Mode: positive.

Scan(spectrum="F1", pepmass=205.0964, precursorCharge="1+", peak_mz=[91.0514, 115.0538, 116.0595, 117.0540, 118.0643, 119.0695, 130.0640, 132.0804, 133.0856, 142.0640, 143.0719, 144.0801, 145.0827, 146.0605, 147.0635, 155.0604, 159.0920, 160.0760, 170.0606, 188.0715], y=[11, 30, 7, 18, 100, 9, 27, 14, 9, 24, 45, 29, 5, 97, 7, 6, 16, 6, 23, 17], assignment=["C2H7N2O2+", "C9H7+", "", "", "C8H8N+ (*c1c[nH]c2ccccc12)", "", "C9H8N+ indolylmethyl (quinolinium)", "C9H10N+ (*Cc1c[nH]c2ccccc12)", "", "C10H8N+", "", "C10H10N+", "", "C9H8NO+", "", "", "C10H11N2+ tryptophan immonium", "", "C11H8NO+", "C11H10NO2+"])
Assignment: Level 2: Tryptophan | C11H12N2O2 | [M+H]+ | NC(Cc1c[nH]c2ccccc12)C(=O)O. Compound class: Organoheterocyclic compounds > Indoles and derivatives. tR 2.4 min.

Scan(spectrum="F2", pepmass=169.0755, precursorCharge="1+", peak_mz=[115.0546, 116.0547, 140.0499, 169.0757], y=[21, 7, 5, 100], assignment=["C9H7+", "", "C10H6N+", "precursor"])
Assignment: C11H9N2+; most likely C11H8N2 as [M+H]+. No structure assigned. tR 3.5 min.
Possible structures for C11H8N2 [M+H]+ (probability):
- Norharman, c1ccc2c(c1)[nH]c1cnccc12: 0.44
- Carboline, c1ccc2c(c1)[nH]c1ncccc12: 0.08
- 7H-cyclopenta[f]quinoxaline, C1=Cc2c(ccc3nccnc23)C1: 0.07
- something else: 0.41

Scan(spectrum="F3", pepmass=315.3010, precursorCharge="1+", peak_mz=[254.2482, 255.2516, 298.2733, 299.2781, 315.3021], y=[100, 18, 13, 3, 3], assignment=["C16H32NO+", "", "C18H36NO2+", "", "precursor"])
Assignment: C18H39N2O2+; most likely C18H38N2O2 as [M+H]+. No structure assigned. tR 6.8 min.
Possible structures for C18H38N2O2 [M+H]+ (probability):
- N-[2-(2-hydroxyethylamino)ethyl]tetradecanamide, CCCCCCCCCCCCCC(=O)NCCNCCO: 0.30
- N-(2-aminoethyl)-N-(2-hydroxyethyl)tetradecanamide, CCCCCCCCCCCCCC(=O)N(CCN)CCO: 0.07
- something else: 0.63

Scan(spectrum="F4", pepmass=304.3023, precursorCharge="1+", peak_mz=[91.0531, 92.0551, 212.2377, 213.2403, 304.3008], y=[25, 3, 100, 13, 84], assignment=["C7H7+", "", "C14H30N+", "", "precursor"])
Assignment: Benzododecinium, CCCCCCCCCCCC[N+](C)(C)Cc1ccccc1 or a close isomer (C21H38N, [M]+). Class: Benzene and substituted derivatives. tR 7.6 min.
Possible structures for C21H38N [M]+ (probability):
- Benzododecinium, CCCCCCCCCCCC[N+](C)(C)Cc1ccccc1: 0.97
- something else: 0.03

Scan(spectrum="F5", pepmass=496.3387, precursorCharge="1+", peak_mz=[104.1056, 124.9997, 160.9729, 162.9681, 162.9884, 164.9848, 184.0730, 185.0767, 258.1100, 313.2730, 333.1811, 399.1719, 478.3192, 496.3383], y=[16, 9, 3, 3, 3, 3, 100, 7, 5, 5, 3, 3, 8, 13], assignment=["C5H14NO+", "C2H6O4P+", "", "", "", "", "C5H15NO4P+", "", "", "C19H37O3+", "", "", "", "precursor"])
Assignment: Lipid: LPC 16:0 (C24H50NO7P, [M+H]+). tR 7.8 min.

Scan(spectrum="F6", pepmass=332.3322, precursorCharge="1+", peak_mz=[91.0536, 240.2689, 241.2714, 332.3315], y=[13, 86, 12, 100], assignment=["C7H7+", "C16H34N+", "", "precursor"])
Assignment: Benzyl-dimethyl-tetradecylammonium, CCCCCCCCCCCCCC[N+](C)(C)Cc1ccccc1 or a close isomer (C23H42N, [M]+). Class: Benzene and substituted derivatives. tR 8.3 min.
Possible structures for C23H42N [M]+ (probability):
- Benzyl-dimethyl-tetradecylammonium, CCCCCCCCCCCCCC[N+](C)(C)Cc1ccccc1: 0.97
- something else: 0.03

Scan(spectrum="F7", pepmass=326.3786, precursorCharge="1+", peak_mz=[184.2058, 186.2209, 187.2236, 326.3784], y=[6, 28, 3, 100], assignment=["C12H26N+", "C12H28N+", "", "precursor"])
Assignment: Didecyl-dimethylammonium, CCCCCCCCCC[N+](C)(C)CCCCCCCCCC or a close isomer (C22H48N, [M]+). Class: Organonitrogen compounds. tR 8.8 min.
Possible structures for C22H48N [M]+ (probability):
- Didecyl-dimethylammonium, CCCCCCCCCC[N+](C)(C)CCCCCCCCCC: 0.96
- something else: 0.04

Scan(spectrum="F8", pepmass=570.4598, precursorCharge="1+", peak_mz=[127.1484, 133.0853, 134.0893, 141.1635, 177.1120, 178.1163, 183.2098, 184.2170, 221.1384, 227.2368, 239.1465, 271.2625, 283.1741, 315.2899, 327.2020, 371.2275, 372.2279, 491.2844, 553.4308, 554.4341, 555.4349, 570.4594], y=[4, 100, 7, 9, 52, 7, 12, 6, 17, 4, 6, 10, 9, 8, 5, 27, 5, 5, 16, 9, 4, 7], assignment=["C9H19+", "", "", "C10H21+", "", "", "C13H27+", "", "C10H21O5+", "C15H31O+", "C10H23O6+", "C17H35O2+", "C12H27O7+", "", "C14H31O8+", "C16H35O9+", "", "", "C29H61O9+", "", "", "precursor"])
Assignment: C29H64NO9+; most likely C29H60O9 as [M+NH4]+. No structure assigned. Class: Organooxygen compounds. tR 9.1 min.
Possible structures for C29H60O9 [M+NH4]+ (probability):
- CCCCCCCCCCCCCOCCOCCOCCOCCOCCOCCOCCOCCO: 0.28
- CC(C)CCCCCCCCCCOCCOCCOCCOCCOCCOCCOCCOCCO: 0.10
- something else: 0.62

Scan(spectrum="F9", pepmass=526.4335, precursorCharge="1+", peak_mz=[89.0560, 117.0895, 127.1468, 133.0851, 134.0885, 177.1120, 178.1148, 183.2101, 184.2180, 221.1375, 227.2355, 239.1490, 271.2619, 272.2641, 283.1752, 315.2885, 327.2014, 328.2045, 466.3816, 509.4028, 510.4099, 524.3923], y=[3, 5, 6, 100, 11, 59, 8, 18, 4, 15, 8, 14, 8, 3, 10, 10, 43, 7, 3, 24, 9, 5], assignment=["", "C6H13O2+", "C9H19+", "", "", "", "", "C13H27+", "", "", "C15H31O+", "C10H23O6+", "C17H35O2+", "", "C12H27O7+", "", "C14H31O8+", "", "", "C27H57O8+", "", ""])
Assignment: C27H60NO8+; most likely C27H56O8 as [M+NH4]+. No structure assigned. Class: Organooxygen compounds. tR 9.2 min.
Possible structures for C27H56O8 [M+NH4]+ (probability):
- CCCCCCCCCCCCCOCCOCCOCCOCCOCCOCCOCCO: 0.23
- CC(C)CCCCCCCCCCOCCOCCOCCOCCOCCOCCOCCO: 0.15
- something else: 0.62

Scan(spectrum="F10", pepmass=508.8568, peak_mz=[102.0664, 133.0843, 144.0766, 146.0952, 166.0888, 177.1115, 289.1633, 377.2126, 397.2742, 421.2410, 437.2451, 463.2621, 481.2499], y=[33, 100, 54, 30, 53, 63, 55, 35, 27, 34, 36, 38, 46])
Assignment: No confident match or formula. tR 9.7 min.

Scan(spectrum="F11", pepmass=510.4375, precursorCharge="1+", peak_mz=[111.1154, 113.1328, 133.0851, 134.0888, 141.1616, 151.0963, 169.1965, 177.1118, 178.1175, 195.1229, 211.2414, 221.1356, 239.1483, 255.2754, 283.1750, 284.1773, 299.2986, 493.4070], y=[7, 8, 100, 10, 8, 6, 5, 55, 6, 21, 9, 7, 20, 8, 84, 14, 8, 20], assignment=["C8H15+", "C8H17+", "", "", "", "C6H15O4+", "C12H25+", "", "", "C8H19O5+", "C15H31+", "", "C10H23O6+", "", "C12H27O7+", "", "", "C27H57O7+"])
Assignment: C27H60NO7+; most likely C27H56O7 as [M+NH4]+. No structure assigned. Class: Organooxygen compounds. tR 10.1 min.
Possible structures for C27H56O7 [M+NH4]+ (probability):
- CCCCCCCCCCCCCCCOCCOCCOCCOCCOCCOCCO: 0.45
- something else: 0.55

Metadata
Source given for the study: Homo sapiens
Instrument: maXis
Preparation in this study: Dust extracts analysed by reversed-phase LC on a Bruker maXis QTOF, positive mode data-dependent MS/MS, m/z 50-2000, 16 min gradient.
Material: child mattress dust
Health: no asthma
Study: Mattress Dust
Keywords: asthma
Accession: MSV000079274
